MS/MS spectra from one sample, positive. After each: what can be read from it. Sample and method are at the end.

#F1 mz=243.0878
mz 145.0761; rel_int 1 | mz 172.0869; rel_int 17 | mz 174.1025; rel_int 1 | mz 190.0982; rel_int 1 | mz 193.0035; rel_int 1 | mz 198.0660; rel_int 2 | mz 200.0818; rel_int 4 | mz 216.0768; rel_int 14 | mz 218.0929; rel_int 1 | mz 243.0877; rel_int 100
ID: Neutral formula C12H10N4O2 ([M+H]+); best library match lumichrome, SMILES Cc1cc2nc3[nH]c(=O)[nH]c(=O)c3nc2cc1C. Class: Pteridines and derivatives. Retention 9.3 min.
Annotated peaks: m/z 172.0869 C10H10N3+ loss of C2HNO2; m/z 198.0660 C11H8N3O+ loss of CH3NO; m/z 200.0818 C11H10N3O+ loss of HNCO; m/z 216.0768 C11H10N3O2+ loss of HCN; m/z 243.0877 C12H11N4O2+ (precursor)

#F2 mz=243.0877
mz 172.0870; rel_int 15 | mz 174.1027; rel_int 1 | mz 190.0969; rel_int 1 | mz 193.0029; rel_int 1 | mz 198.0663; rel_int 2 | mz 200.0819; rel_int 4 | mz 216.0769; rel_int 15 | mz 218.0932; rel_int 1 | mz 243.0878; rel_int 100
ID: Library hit: lumichrome; C12H10N4O2; [M+H]+; Cc1cc2nc3[nH]c(=O)[nH]c(=O)c3nc2cc1C. Compound class: Pteridines and derivatives. Retention 9.5 min.
Annotated peaks: m/z 172.0870 C10H10N3+ loss of C2HNO2; m/z 198.0663 C11H8N3O+ loss of CH3NO; m/z 200.0819 C11H10N3O+ loss of HNCO; m/z 216.0769 C11H10N3O2+ loss of HCN; m/z 243.0878 C12H11N4O2+ (precursor)

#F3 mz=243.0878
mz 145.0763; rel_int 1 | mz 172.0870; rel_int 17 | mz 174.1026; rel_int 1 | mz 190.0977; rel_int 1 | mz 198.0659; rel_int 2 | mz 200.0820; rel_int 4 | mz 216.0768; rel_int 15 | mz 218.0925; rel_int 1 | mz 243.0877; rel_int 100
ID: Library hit: lumichrome; C12H10N4O2; [M+H]+; Cc1cc2nc3[nH]c(=O)[nH]c(=O)c3nc2cc1C. A positional isomer or stereoisomer could give the same spectrum. Compound class: Organoheterocyclic compounds / Pteridines and derivatives. Retention 8.8 min.
Annotated peaks: m/z 172.0870 C10H10N3+ loss of C2HNO2; m/z 198.0659 C11H8N3O+ loss of CH3NO; m/z 200.0820 C11H10N3O+ loss of HNCO; m/z 216.0768 C11H10N3O2+ loss of HCN; m/z 243.0877 C12H11N4O2+ (precursor)

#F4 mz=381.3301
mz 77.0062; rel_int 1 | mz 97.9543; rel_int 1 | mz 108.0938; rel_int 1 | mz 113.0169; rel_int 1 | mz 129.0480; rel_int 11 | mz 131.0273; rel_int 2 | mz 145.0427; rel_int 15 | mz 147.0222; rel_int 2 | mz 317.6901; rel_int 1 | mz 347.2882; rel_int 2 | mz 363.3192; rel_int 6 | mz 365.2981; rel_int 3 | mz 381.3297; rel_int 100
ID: Unassigned. Retention 9.4 min.

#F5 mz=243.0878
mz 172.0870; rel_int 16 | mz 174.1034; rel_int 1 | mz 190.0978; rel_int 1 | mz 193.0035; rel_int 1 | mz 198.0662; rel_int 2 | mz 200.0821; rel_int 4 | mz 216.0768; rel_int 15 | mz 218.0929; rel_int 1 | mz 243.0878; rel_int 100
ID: Level 2: lumichrome | C12H10N4O2 | [M+H]+ | Cc1cc2nc3[nH]c(=O)[nH]c(=O)c3nc2cc1C. Class: Organoheterocyclic compounds / Pteridines and derivatives. Retention 9.1 min.
Annotated peaks: m/z 172.0870 C10H10N3+ loss of C2HNO2; m/z 198.0662 C11H8N3O+ loss of CH3NO; m/z 200.0821 C11H10N3O+ loss of HNCO; m/z 216.0768 C11H10N3O2+ loss of HCN; m/z 243.0878 C12H11N4O2+ (precursor)

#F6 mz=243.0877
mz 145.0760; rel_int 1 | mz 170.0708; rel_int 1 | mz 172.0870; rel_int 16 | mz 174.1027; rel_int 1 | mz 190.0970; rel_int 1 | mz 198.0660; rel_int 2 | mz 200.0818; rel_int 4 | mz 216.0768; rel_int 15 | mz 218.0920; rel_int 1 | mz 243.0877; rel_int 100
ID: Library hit: lumichrome; C12H10N4O2; [M+H]+; n1c2cc(C)c(C)cc2nc2[nH]c(=O)[nH]c(=O)c12. Belongs to Organoheterocyclic compounds / Pteridines and derivatives. Retention 8.9 min.
Annotated peaks: m/z 172.0870 C10H10N3+ loss of C2HNO2; m/z 198.0660 C11H8N3O+ loss of CH3NO; m/z 200.0818 C11H10N3O+ loss of HNCO; m/z 216.0768 C11H10N3O2+ loss of HCN; m/z 243.0877 C12H11N4O2+ (precursor)

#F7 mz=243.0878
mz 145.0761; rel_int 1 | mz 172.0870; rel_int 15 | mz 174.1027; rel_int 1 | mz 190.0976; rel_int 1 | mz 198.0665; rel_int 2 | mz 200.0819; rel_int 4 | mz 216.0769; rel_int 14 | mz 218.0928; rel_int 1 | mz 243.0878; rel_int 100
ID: Level 2: lumichrome | C12H10N4O2 | [M+H]+ | Cc1cc2nc3[nH]c(=O)[nH]c(=O)c3nc2cc1C. (Organoheterocyclic compounds > Pteridines and derivatives). Retention 8.7 min.
Annotated peaks: m/z 172.0870 C10H10N3+ loss of C2HNO2; m/z 198.0665 C11H8N3O+ loss of CH3NO; m/z 200.0819 C11H10N3O+ loss of HNCO; m/z 216.0769 C11H10N3O2+ loss of HCN; m/z 243.0878 C12H11N4O2+ (precursor)

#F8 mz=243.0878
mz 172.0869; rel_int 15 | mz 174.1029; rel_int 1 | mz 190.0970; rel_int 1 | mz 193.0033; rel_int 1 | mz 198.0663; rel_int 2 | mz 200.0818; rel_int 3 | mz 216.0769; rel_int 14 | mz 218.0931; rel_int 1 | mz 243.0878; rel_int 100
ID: Neutral formula C12H10N4O2 ([M+H]+); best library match lumichrome, SMILES [nH]1c(=O)[nH]c(=O)c2nc3cc(C)c(C)cc3nc12. Class: Organoheterocyclic compounds > Pteridines and derivatives. Retention 9.2 min.
Annotated peaks: m/z 172.0869 C10H10N3+ loss of C2HNO2; m/z 198.0663 C11H8N3O+ loss of CH3NO; m/z 200.0818 C11H10N3O+ loss of HNCO; m/z 216.0769 C11H10N3O2+ loss of HCN; m/z 243.0878 C12H11N4O2+ (precursor)

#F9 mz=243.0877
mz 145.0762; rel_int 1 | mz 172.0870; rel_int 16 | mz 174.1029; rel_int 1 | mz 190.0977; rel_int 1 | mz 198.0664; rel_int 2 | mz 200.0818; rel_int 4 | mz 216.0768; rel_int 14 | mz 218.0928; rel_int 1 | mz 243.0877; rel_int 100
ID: Putatively lumichrome (C12H10N4O2, [M+H]+): Cc1cc2nc3[nH]c(=O)[nH]c(=O)c3nc2cc1C. Belongs to Organoheterocyclic compounds > Pteridines and derivatives. Retention 9.0 min.
Annotated peaks: m/z 172.0870 C10H10N3+ loss of C2HNO2; m/z 198.0664 C11H8N3O+ loss of CH3NO; m/z 200.0818 C11H10N3O+ loss of HNCO; m/z 216.0768 C11H10N3O2+ loss of HCN; m/z 243.0877 C12H11N4O2+ (precursor)

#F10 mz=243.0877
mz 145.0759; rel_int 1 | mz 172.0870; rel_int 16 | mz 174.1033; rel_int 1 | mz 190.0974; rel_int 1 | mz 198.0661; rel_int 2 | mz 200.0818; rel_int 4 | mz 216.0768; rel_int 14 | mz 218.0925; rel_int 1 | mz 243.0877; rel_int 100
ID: Putatively lumichrome (C12H10N4O2, [M+H]+): Cc1cc2nc3[nH]c(=O)[nH]c(=O)c3nc2cc1C. Compound class: Pteridines and derivatives. Retention 8.9 min.
Annotated peaks: m/z 172.0870 C10H10N3+ loss of C2HNO2; m/z 198.0661 C11H8N3O+ loss of CH3NO; m/z 200.0818 C11H10N3O+ loss of HNCO; m/z 216.0768 C11H10N3O2+ loss of HCN; m/z 243.0877 C12H11N4O2+ (precursor)

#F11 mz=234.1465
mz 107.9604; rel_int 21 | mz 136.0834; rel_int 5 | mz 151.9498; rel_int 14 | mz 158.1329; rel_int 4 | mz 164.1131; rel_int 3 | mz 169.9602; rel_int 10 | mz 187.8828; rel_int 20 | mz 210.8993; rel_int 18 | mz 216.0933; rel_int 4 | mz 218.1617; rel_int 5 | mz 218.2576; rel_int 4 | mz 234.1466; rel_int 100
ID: No confident match or formula. Retention 9.5 min.

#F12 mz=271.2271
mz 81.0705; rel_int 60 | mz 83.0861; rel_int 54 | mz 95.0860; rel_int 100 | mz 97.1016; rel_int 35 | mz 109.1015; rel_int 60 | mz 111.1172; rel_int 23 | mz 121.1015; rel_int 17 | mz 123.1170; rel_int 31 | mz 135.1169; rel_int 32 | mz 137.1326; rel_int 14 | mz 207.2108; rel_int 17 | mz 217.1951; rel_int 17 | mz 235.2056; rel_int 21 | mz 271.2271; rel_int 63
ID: Ion C16H31O3+, likely [M+H]+ of C16H30O3; structure open. Retention 9.3 min.
Annotated peaks: m/z 81.0705 C6H9+; m/z 83.0861 C6H11+; m/z 95.0860 C7H11+; m/z 97.1016 C7H13+; m/z 109.1015 C8H13+; m/z 111.1172 C8H15+; m/z 121.1015 C9H13+; m/z 123.1170 C9H15+; m/z 135.1169 C10H15+; m/z 137.1326 C10H17+; m/z 207.2108 C15H27+ loss of CH2O2 + H2O; m/z 217.1951 C16H25+ loss of 3 H2O; m/z 235.2056 C16H27O+ loss of 2 H2O; m/z 271.2271 C16H31O3+ (precursor)

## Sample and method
Source: Mus musculus
MS platform: Q Exactive
Study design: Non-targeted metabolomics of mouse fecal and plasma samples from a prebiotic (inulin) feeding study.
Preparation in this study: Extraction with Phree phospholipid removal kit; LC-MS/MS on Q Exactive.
Treatment: inulin prebiotic
Material: plasma
Extract: Phree phospholipid removal kit
Study: Plasma and Fecal Samples
Tags: metabolomics, plasma
